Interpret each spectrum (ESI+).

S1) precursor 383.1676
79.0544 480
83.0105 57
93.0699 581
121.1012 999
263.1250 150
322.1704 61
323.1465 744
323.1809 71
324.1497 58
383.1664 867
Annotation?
C17H28NaO8+; most likely C17H28O8 as [M+Na]+. No structure assigned. Retention 4.9 min.
Fragment ions: 383.1664: precursor; 323.1465: C15H24NaO6+ loss of C2H4O2; 263.1250: C13H20NaO4+; 121.1012: C9H13+; 93.0699: C7H9+; 83.0105: C2H4NaO2+; 79.0544: C6H7+
Chance of each structure for C17H28O8 [M+Na]+: 0.06 4,6,8-triacetyloxynonan-2-yl acetate, CC(=O)OC(C)CC(CC(CC(C)OC(C)=O)OC(C)=O)OC(C)=O; 0.04 [(2R,3R,4R,5S)-3,4,5-triacetyloxynonan-2-yl] acetate, CCCCC(OC(C)=O)C(OC(C)=O)C(OC(C)=O)C(C)OC(C)=O; 0.90 other

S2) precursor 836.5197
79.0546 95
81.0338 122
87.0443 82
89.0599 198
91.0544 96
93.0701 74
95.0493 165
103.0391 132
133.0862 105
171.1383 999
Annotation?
C38H78NO18+; most likely C38H74O18 as [M+NH4]+. No structure assigned. Class: Carboxylic acids and derivatives. Retention 5.4 min.
Fragment ions: 171.1383: C10H19O2+; 103.0391: C4H7O3+; 95.0493: C6H7O+; 93.0701: C7H9+; 91.0544: C7H7+; 89.0599: C4H9O2+; 87.0443: C4H7O2+; 81.0338: C5H5O+; 79.0546: C6H7+
Chance of each structure for C38H74O18 [M+NH4]+: 0.09 CCCCCCCC(=O)OCCOCCOCCOCCOCCOCCOCCOCCOCCOCCOCCOCCOCCOCCOCC(=O)O (in silico); 0.04 CC(C)(C)OC(=O)COCCOCCOCCOCCOCCOCCOCCOCCOCCOCCOCCOCCOCCOCC(=O)OC(C)(C)C; 0.03 CCCCC(CC)C(=O)OCCOCCOCCOCCOCCOCCOCCOCCOCCOCCOCCOCCOCCOCCOCC(=O)O (in silico); 0.84 other

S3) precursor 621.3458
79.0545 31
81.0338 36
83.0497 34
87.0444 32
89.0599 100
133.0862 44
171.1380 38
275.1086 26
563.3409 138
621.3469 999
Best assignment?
C28H54NaO13+; most likely C28H54O13 as [M+Na]+. No structure assigned. Retention 5.4 min.
Fragment ions: 621.3469: precursor; 563.3409: C26H52NaO11+ loss of C2H2O2; 171.1380: C10H19O2+; 89.0599: C4H9O2+; 87.0444: C4H7O2+; 83.0497: C5H7O+; 81.0338: C5H5O+; 79.0545: C6H7+
Chance of each structure for C28H54O13 [M+Na]+: 0.28 CCCCCCCC(=O)OCCOCCOCCOCCOCCOCCOCCOCCOCCOCC(=O)O; 0.18 CCCCC(CC)C(=O)OCCOCCOCCOCCOCCOCCOCCOCCOCCOCC(=O)O; 0.54 other

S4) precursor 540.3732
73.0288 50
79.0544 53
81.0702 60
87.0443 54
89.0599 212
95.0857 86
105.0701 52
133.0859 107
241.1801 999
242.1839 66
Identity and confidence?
C26H54NO10+; most likely C26H50O10 as [M+NH4]+. No structure assigned. Retention 5.1 min.
Fragment ions: 241.1801: C14H25O3+; 105.0701: C8H9+; 95.0857: C7H11+; 89.0599: C4H9O2+; 87.0443: C4H7O2+; 81.0702: C6H9+; 79.0544: C6H7+; 73.0288: C3H5O2+

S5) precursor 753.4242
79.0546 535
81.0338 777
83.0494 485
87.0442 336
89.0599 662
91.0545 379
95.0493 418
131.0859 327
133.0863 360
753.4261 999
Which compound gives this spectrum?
C34H66NaO16+; most likely C34H66O16 as [M+Na]+. No structure assigned. Class: Carboxylic acids and derivatives. Another ion of the same compound would help confirm this. Retention 5.4 min.
Fragment ions: 753.4261: precursor; 131.0859: C10H11+; 95.0493: C6H7O+; 91.0545: C7H7+; 89.0599: C4H9O2+; 87.0442: C4H7O2+; 83.0494: C5H7O+; 81.0338: C5H5O+; 79.0546: C6H7+

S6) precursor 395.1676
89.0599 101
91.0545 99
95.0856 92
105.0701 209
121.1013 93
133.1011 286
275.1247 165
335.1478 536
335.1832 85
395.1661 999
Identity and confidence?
C18H28NaO8+; most likely C18H28O8 as [M+Na]+. No structure assigned. Retention 5.0 min.
Fragment ions: 395.1661: precursor; 335.1478: C16H24NaO6+ loss of C2H4O2; 275.1247: C14H20NaO4+; 121.1013: C9H13+; 105.0701: C8H9+; 95.0856: C7H11+; 91.0545: C7H7+; 89.0599: C4H9O2+
Chance of each structure for C18H28O8 [M+Na]+: 0.18 [2,4,5-tris(acetyloxymethyl)cyclohexyl]methyl acetate, CC(=O)OCC1CC(COC(C)=O)C(COC(C)=O)CC1COC(C)=O; 0.03 CC(=O)OC(C)CC(CC(CC1CCCC(=O)O1)OC(C)=O)OC(C)=O (in silico); 0.79 other

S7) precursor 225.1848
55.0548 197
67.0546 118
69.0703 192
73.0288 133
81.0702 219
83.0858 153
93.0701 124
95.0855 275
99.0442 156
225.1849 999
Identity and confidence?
Ion formula C14H25O2+; adduct and structure open. Retention 5.0 min.
Fragment ions: 225.1849: precursor; 99.0442: C5H7O2+; 95.0855: C7H11+; 93.0701: C7H9+; 83.0858: C6H11+; 81.0702: C6H9+; 73.0288: C3H5O2+; 69.0703: C5H9+; 67.0546: C5H7+; 55.0548: C4H7+

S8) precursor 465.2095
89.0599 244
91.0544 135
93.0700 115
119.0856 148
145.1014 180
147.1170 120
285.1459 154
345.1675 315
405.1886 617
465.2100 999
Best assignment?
C22H34NaO9+; most likely C22H34O9 as [M+Na]+. No structure assigned. Retention 4.9 min.
Fragment ions: 465.2100: precursor; 405.1886: C20H30NaO7+ loss of C2H4O2; 345.1675: C18H26NaO5+; 285.1459: C16H22NaO3+; 147.1170: C11H15+; 145.1014: C11H13+; 119.0856: C9H11+; 93.0700: C7H9+; 91.0544: C7H7+; 89.0599: C4H9O2+

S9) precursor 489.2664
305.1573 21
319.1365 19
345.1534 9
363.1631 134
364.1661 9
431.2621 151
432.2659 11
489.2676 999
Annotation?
C22H42NaO10+; most likely C22H42O10 as [M+Na]+. No structure assigned. Class: Carboxylic acids and derivatives. Retention 5.3 min.
Fragment ions: 489.2676: precursor; 431.2621: C20H40NaO8+ loss of C2H2O2; 363.1631: C14H28NaO9+; 345.1534: C14H26NaO8+; 319.1365: C12H24NaO8+; 305.1573: C12H26NaO7+
Chance of each structure for C22H42O10 [M+Na]+: 0.43 CCCCCCCC(=O)OCCOCCOCCOCCOCCOCCOCC(=O)O; 0.28 CCCCC(CC)C(=O)OCCOCCOCCOCCOCCOCCOCC(=O)O; 0.29 other

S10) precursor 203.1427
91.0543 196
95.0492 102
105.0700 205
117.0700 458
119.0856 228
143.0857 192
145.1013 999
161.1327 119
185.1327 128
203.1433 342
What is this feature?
Ion formula C14H19O+; adduct and structure open. Retention 5.1 min.
Fragment ions: 203.1433: precursor; 185.1327: C14H17+ loss of H2O; 161.1327: C12H17+ loss of C2H2O; 145.1013: C11H13+ loss of C3H6O; 143.0857: C11H11+ loss of C3H8O; 119.0856: C9H11+ loss of C5H8O; 117.0700: C9H9+ loss of C5H10O; 105.0700: C8H9+ loss of C6H10O; 95.0492: C6H7O+; 91.0543: C7H7+

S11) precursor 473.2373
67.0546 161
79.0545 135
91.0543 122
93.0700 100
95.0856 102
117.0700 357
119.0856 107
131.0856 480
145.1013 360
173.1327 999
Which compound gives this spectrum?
Ion formula C23H37O10+; adduct and structure open. Retention 5.5 min.
Fragment ions: 173.1327: C13H17+; 145.1013: C11H13+; 131.0856: C10H11+; 119.0856: C9H11+; 117.0700: C9H9+; 95.0856: C7H11+; 93.0700: C7H9+; 91.0543: C7H7+; 79.0545: C6H7+; 67.0546: C5H7+

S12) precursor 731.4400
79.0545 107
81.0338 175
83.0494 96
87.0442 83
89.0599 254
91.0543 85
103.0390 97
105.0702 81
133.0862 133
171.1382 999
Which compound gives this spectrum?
Ion formula C34H67O16+; adduct and structure open. Class: Carboxylic acids and derivatives. Retention 5.4 min.
Fragment ions: 171.1382: C10H19O2+; 105.0702: C8H9+; 103.0390: C4H7O3+; 91.0543: C7H7+; 89.0599: C4H9O2+; 87.0442: C4H7O2+; 83.0494: C5H7O+; 81.0338: C5H5O+; 79.0545: C6H7+

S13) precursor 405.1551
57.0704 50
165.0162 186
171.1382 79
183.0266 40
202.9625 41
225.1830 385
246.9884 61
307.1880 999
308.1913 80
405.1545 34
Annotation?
C16H30NaO8S+; most likely C16H30O8S as [M+Na]+. No structure assigned. Class: Fatty Acyls. Retention 5.4 min.
Fragment ions: 405.1545: precursor; 307.1880: C16H28NaO4+ loss of H2O4S; 246.9884: C6H8NaO7S+; 225.1830: C12H26NaO2+; 202.9625: C4H4NaO6S+; 171.1382: C10H19O2+; 57.0704: C4H9+
Chance of each structure for C16H30O8S [M+Na]+: 0.24 4-(2-decoxyethoxy)-4-oxo-3-sulfobutanoic acid, CCCCCCCCCCOCCOC(=O)C(CC(=O)O)S(=O)(=O)O; 0.13 CCCCCCCCCCOCCOC(=O)CC(C(=O)O)S(=O)(=O)O (in silico); 0.63 other

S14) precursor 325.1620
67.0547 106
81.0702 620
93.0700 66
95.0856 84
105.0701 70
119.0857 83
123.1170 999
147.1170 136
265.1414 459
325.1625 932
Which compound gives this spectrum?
C15H26NaO6+; most likely C15H26O6 as [M+Na]+. No structure assigned. Class: Carboxylic acids and derivatives. Retention 5.4 min.
Fragment ions: 325.1625: precursor; 265.1414: C13H22NaO4+ loss of C2H4O2; 147.1170: C11H15+; 123.1170: C9H15+; 119.0857: C9H11+; 105.0701: C8H9+; 95.0856: C7H11+; 93.0700: C7H9+; 81.0702: C6H9+; 67.0547: C5H7+
Chance of each structure for C15H26O6 [M+Na]+: 0.05 (3,6-diacetyloxy-2,4-dimethylheptyl) acetate, CC(=O)OCC(C)C(OC(C)=O)C(C)CC(C)OC(C)=O; 0.04 [(3R,4S,6R)-4,6-diacetyloxy-7-methyloctan-3-yl] acetate, CCC(OC(C)=O)C(CC(OC(C)=O)C(C)C)OC(C)=O; 0.03 CCCCCC(OC(C)=O)C(CCOC(C)=O)OC(C)=O (in silico); 0.88 other

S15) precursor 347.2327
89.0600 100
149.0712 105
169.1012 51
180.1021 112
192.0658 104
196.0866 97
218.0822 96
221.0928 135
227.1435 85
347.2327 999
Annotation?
C20H31N2O3+; most likely C20H30N2O3 as [M+H]+. No structure assigned. Retention 5.0 min.
Fragment ions: 347.2327: precursor; 227.1435: C16H19O+; 221.0928: C11H13N2O3+; 218.0822: C12H12NO3+; 192.0658: C10H10NO3+; 180.1021: C10H14NO2+; 169.1012: C13H13+; 149.0712: C8H9N2O+

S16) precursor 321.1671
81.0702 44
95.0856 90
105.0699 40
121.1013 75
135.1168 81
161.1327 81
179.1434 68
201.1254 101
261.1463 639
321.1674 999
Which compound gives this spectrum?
C16H26NaO5+; most likely C16H26O5 as [M+Na]+. No structure assigned. Retention 5.1 min.
Fragment ions: 321.1674: precursor; 261.1463: C14H22NaO3+ loss of C2H4O2; 201.1254: C12H18NaO+; 179.1434: C12H19O+; 161.1327: C12H17+; 135.1168: C10H15+; 121.1013: C9H13+; 105.0699: C8H9+; 95.0856: C7H11+; 81.0702: C6H9+

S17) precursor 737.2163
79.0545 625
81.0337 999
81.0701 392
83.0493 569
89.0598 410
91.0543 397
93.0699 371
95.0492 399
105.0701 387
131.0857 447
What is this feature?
Level 4: C27H44O21S | [M+H]+. Retention 5.1 min.
Fragment ions: 131.0857: C10H11+; 105.0701: C8H9+; 95.0492: C6H7O+; 93.0699: C7H9+; 91.0543: C7H7+; 89.0598: C4H9O2+; 83.0493: C5H7O+; 81.0701: C6H9+; 81.0337: C5H5O+; 79.0545: C6H7+

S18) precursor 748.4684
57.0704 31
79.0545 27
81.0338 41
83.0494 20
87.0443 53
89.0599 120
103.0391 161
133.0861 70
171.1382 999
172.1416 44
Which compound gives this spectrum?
C34H70NO16+; most likely C34H66O16 as [M+NH4]+. No structure assigned. Class: Carboxylic acids and derivatives. Retention 5.4 min.
Fragment ions: 171.1382: C10H19O2+; 103.0391: C4H7O3+; 89.0599: C4H9O2+; 87.0443: C4H7O2+; 81.0338: C5H5O+
Chance of each structure for C34H66O16 [M+NH4]+: 0.46 CCCCCCCC(=O)OCCOCCOCCOCCOCCOCCOCCOCCOCCOCCOCCOCCOCC(=O)O; 0.54 other

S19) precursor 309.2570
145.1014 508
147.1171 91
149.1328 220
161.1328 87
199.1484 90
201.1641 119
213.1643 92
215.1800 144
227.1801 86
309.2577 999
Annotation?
Ion formula C23H33+; adduct and structure open. May be an in-source fragment. Retention 5.4 min.
Fragment ions: 309.2577: precursor; 227.1801: C17H23+ loss of C6H10; 215.1800: C16H23+ loss of C7H10; 213.1643: C16H21+ loss of C7H12; 201.1641: C15H21+; 199.1484: C15H19+; 161.1328: C12H17+; 149.1328: C11H17+; 147.1171: C11H15+; 145.1014: C11H13+

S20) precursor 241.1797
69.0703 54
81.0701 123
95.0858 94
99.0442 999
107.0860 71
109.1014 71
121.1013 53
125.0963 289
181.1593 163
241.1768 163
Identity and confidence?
Ion formula C14H25O3+; adduct and structure open. Retention 5.5 min.
Fragment ions: 181.1593: C12H21O+ loss of C2H4O2; 125.0963: C8H13O+; 121.1013: C9H13+; 109.1014: C8H13+; 107.0860: C8H11+; 99.0442: C5H7O2+; 95.0858: C7H11+; 81.0701: C6H9+; 69.0703: C5H9+

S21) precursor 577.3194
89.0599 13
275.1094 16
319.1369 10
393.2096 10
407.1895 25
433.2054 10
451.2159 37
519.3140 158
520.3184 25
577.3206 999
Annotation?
C26H50NaO12+; most likely C26H50O12 as [M+Na]+. No structure assigned. Class: Carboxylic acids and derivatives. Retention 5.3 min.
Fragment ions: 577.3206: precursor; 519.3140: C24H48NaO10+ loss of C2H2O2; 451.2159: C18H36NaO11+; 433.2054: C18H34NaO10+; 407.1895: C16H32NaO10+; 393.2096: C16H34NaO9+; 319.1369: C12H24NaO8+; 275.1094: C10H20NaO7+; 89.0599: C4H9O2+
Chance of each structure for C26H50O12 [M+Na]+: 0.34 CCCCCCCC(=O)OCCOCCOCCOCCOCCOCCOCCOCCOCC(=O)O; 0.28 CCCCC(CC)C(=O)OCCOCCOCCOCCOCCOCCOCCOCCOCC(=O)O; 0.38 other

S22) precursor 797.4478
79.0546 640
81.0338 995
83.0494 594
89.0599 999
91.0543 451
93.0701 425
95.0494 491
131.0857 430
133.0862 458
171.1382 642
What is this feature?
C36H70NaO17+; most likely C36H70O17 as [M+Na]+. No structure assigned. Class: Carboxylic acids and derivatives. Another ion of the same compound would help confirm this. Retention 5.4 min.
Fragment ions: 171.1382: C10H19O2+; 131.0857: C10H11+; 95.0494: C6H7O+; 93.0701: C7H9+; 91.0543: C7H7+; 89.0599: C4H9O2+; 83.0494: C5H7O+; 81.0338: C5H5O+; 79.0546: C6H7+

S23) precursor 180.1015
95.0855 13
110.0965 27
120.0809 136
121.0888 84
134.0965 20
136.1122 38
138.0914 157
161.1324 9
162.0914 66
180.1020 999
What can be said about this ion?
Ion formula C10H14NO2+; adduct and structure open. Retention 5.2 min.
Fragment ions: 180.1020: precursor; 162.0914: C10H12NO+ loss of H2O; 138.0914: C8H12NO+ loss of C2H2O; 136.1122: C9H14N+ loss of CO2; 134.0965: C9H12N+ loss of CH2O2; 121.0888: C8H11N+•; 120.0809: C8H10N+ loss of C2H4O2; 110.0965: C7H12N+ loss of C3H2O2; 95.0855: C7H11+ loss of C3H3NO2

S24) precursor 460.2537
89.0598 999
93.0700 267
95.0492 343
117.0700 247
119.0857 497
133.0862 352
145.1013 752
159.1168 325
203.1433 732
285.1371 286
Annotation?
C22H38NO9+; most likely C22H34O9 as [M+NH4]+. No structure assigned. Retention 5.1 min.
Fragment ions: 203.1433: C14H19O+; 159.1168: C12H15+; 145.1013: C11H13+; 119.0857: C9H11+; 117.0700: C9H9+; 95.0492: C6H7O+; 93.0700: C7H9+; 89.0598: C4H9O2+

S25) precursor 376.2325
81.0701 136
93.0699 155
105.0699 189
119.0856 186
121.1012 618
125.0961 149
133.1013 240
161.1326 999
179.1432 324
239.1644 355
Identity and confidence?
C18H34NO7+; most likely C18H30O7 as [M+NH4]+. No structure assigned. Retention 4.9 min.
Fragment ions: 239.1644: C14H23O3+; 179.1432: C12H19O+; 161.1326: C12H17+; 125.0961: C8H13O+; 121.1012: C9H13+; 119.0856: C9H11+; 105.0699: C8H9+; 93.0699: C7H9+; 81.0701: C6H9+

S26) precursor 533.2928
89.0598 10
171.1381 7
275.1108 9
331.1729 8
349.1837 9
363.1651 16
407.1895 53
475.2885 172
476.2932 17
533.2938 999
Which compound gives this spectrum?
C24H46NaO11+; most likely C24H46O11 as [M+Na]+. No structure assigned. Retention 5.3 min.
Fragment ions: 533.2938: precursor; 475.2885: C22H44NaO9+ loss of C2H2O2; 407.1895: C16H32NaO10+; 363.1651: C16H27O9+; 349.1837: C14H30NaO8+; 331.1729: C14H28NaO7+; 275.1108: C10H20NaO7+; 171.1381: C10H19O2+; 89.0598: C4H9O2+
Chance of each structure for C24H46O11 [M+Na]+: 0.42 CCCCCCCC(=O)OCCOCCOCCOCCOCCOCCOCCOCC(=O)O; 0.28 CCCCC(CC)C(=O)OCCOCCOCCOCCOCCOCCOCCOCC(=O)O; 0.30 other

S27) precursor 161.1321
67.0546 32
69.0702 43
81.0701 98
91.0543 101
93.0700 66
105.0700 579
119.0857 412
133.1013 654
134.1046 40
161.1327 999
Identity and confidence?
Ion formula C12H17+; adduct and structure open. May be an in-source fragment. Retention 5.0 min.
Fragment ions: 161.1327: precursor; 119.0857: C9H11+ loss of C3H6; 105.0700: C8H9+ loss of C4H8; 93.0700: C7H9+ loss of C5H8; 91.0543: C7H7+ loss of C5H10; 81.0701: C6H9+ loss of C6H8; 69.0702: C5H9+ loss of C7H8; 67.0546: C5H7+ loss of C7H10

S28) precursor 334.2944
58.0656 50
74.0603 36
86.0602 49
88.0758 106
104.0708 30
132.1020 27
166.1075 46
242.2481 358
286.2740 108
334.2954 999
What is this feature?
Ion formula C18H40NO4+; adduct and structure open. Class: Organonitrogen compounds. Retention 5.1 min.
Fragment ions: 334.2954: precursor; 286.2740: C17H36NO2+ loss of CH4O2; 242.2481: C15H32NO+ loss of C3H8O3; 166.1075: C6H16NO4+; 132.1020: C6H14NO2+; 104.0708: C4H10NO2+; 88.0758: C4H10NO+; 86.0602: C4H8NO+; 74.0603: C3H8NO+; 58.0656: C3H8N+

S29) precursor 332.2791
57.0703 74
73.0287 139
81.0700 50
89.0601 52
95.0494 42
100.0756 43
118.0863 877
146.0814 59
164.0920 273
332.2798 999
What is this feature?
Ion formula C18H38NO4+; adduct and structure open. Retention 4.9 min.
Fragment ions: 332.2798: precursor; 164.0920: C6H14NO4+; 146.0814: C6H12NO3+; 118.0863: C5H12NO2+; 100.0756: C5H10NO+; 95.0494: C6H7O+; 81.0700: C6H9+; 73.0287: C3H5O2+; 57.0703: C4H9+

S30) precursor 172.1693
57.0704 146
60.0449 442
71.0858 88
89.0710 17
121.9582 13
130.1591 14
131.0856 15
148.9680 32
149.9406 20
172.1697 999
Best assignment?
C10H22NO+; most likely C10H21NO as [M+H]+. No structure assigned. Retention 4.9 min.
Fragment ions: 172.1697: precursor; 71.0858: C5H11+; 60.0449: C2H6NO+; 57.0704: C4H9+
Chance of each structure for C10H21NO [M+H]+: 0.10 N-octan-3-ylacetamide, CCCCCC(CC)NC(C)=O; 0.90 other

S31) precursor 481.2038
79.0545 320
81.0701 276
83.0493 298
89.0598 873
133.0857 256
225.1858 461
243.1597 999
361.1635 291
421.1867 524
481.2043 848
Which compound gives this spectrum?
C22H34NaO10+; most likely C22H34O10 as [M+Na]+. No structure assigned. Retention 4.9 min.
Fragment ions: 481.2043: precursor; 421.1867: C22H29O8+ loss of H5NaO2; 361.1635: C18H26NaO6+; 243.1597: C13H23O4+; 225.1858: C14H25O2+; 89.0598: C4H9O2+; 83.0493: C5H7O+; 81.0701: C6H9+; 79.0545: C6H7+

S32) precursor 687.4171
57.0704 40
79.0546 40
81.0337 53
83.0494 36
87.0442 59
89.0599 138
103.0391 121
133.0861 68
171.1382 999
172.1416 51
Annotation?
Ion formula C32H63O15+; adduct and structure open. Class: Carboxylic acids and derivatives. Retention 5.4 min.
Fragment ions: 171.1382: C10H19O2+; 103.0391: C4H7O3+; 89.0599: C4H9O2+; 87.0442: C4H7O2+; 81.0337: C5H5O+

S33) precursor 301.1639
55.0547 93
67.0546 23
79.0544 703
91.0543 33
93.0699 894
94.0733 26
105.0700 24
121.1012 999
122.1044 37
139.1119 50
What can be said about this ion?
C15H25O6+; most likely C15H24O6 as [M+H]+. No structure assigned. Retention 4.9 min.
Fragment ions: 139.1119: C9H15O+; 121.1012: C9H13+; 93.0699: C7H9+; 79.0544: C6H7+; 55.0547: C4H7+

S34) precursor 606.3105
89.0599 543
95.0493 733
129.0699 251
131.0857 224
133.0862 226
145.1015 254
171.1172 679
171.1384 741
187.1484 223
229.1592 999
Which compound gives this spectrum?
C28H48NO13+; most likely C28H44O13 as [M+NH4]+. No structure assigned. Retention 5.4 min.
Fragment ions: 229.1592: C16H21O+; 187.1484: C14H19+; 171.1384: C10H19O2+; 171.1172: C13H15+; 145.1015: C11H13+; 131.0857: C10H11+; 129.0699: C10H9+; 95.0493: C6H7O+; 89.0599: C4H9O2+

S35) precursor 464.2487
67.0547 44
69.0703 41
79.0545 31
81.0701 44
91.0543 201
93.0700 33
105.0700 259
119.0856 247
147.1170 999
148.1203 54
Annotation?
C21H38NO10+; most likely C21H34O10 as [M+NH4]+. No structure assigned. Class: Carboxylic acids and derivatives. Retention 5.2 min.
Fragment ions: 147.1170: C11H15+; 119.0856: C9H11+; 105.0700: C8H9+; 91.0543: C7H7+; 81.0701: C6H9+; 69.0703: C5H9+; 67.0547: C5H7+

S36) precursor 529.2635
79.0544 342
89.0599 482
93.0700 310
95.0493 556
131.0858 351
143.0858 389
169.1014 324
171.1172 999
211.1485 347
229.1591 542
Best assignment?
C26H41O11+; most likely C26H40O11 as [M+H]+. No structure assigned. Retention 5.1 min.
Fragment ions: 229.1591: C16H21O+; 211.1485: C16H19+; 171.1172: C13H15+; 169.1014: C13H13+; 143.0858: C11H11+; 131.0858: C10H11+; 95.0493: C6H7O+; 93.0700: C7H9+; 89.0599: C4H9O2+; 79.0544: C6H7+

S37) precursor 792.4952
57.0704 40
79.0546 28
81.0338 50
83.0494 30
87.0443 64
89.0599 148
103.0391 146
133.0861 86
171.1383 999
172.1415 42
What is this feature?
C36H74NO17+; most likely C36H70O17 as [M+NH4]+. No structure assigned. Class: Carboxylic acids and derivatives. Retention 5.4 min.
Fragment ions: 171.1383: C10H19O2+; 103.0391: C4H7O3+; 89.0599: C4H9O2+; 87.0443: C4H7O2+; 81.0338: C5H5O+; 57.0704: C4H9+
Chance of each structure for C36H70O17 [M+NH4]+: 0.10 CCCCCCCC(=O)OCCOCCOCCOCCOCCOCCOCCOCCOCCOCCOCCOCCOCCOCC(=O)O (in silico); 0.06 CC(C)(C)OC(=O)COCCOCCOCCOCCOCCOCCOCCOCCOCCOCCOCCOCCOCC(=O)OC(C)(C)C; 0.84 other

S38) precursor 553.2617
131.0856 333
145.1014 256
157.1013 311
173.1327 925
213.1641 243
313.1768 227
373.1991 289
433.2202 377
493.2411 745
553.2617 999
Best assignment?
C26H42NaO11+; most likely C26H42O11 as [M+Na]+. No structure assigned. Retention 5.5 min.
Fragment ions: 553.2617: precursor; 493.2411: C24H38NaO9+ loss of C2H4O2; 433.2202: C22H34NaO7+; 373.1991: C20H30NaO5+; 313.1768: C18H26NaO3+; 213.1641: C16H21+; 173.1327: C13H17+; 157.1013: C12H13+; 145.1014: C11H13+; 131.0856: C10H11+

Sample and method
Source: Homo sapiens
Acquired on: Q Exactive
Material: feces
Swab type: S1
Extract: 50% ethanol
Method: C18 RP-UHPLC Q Exactive positive
Study: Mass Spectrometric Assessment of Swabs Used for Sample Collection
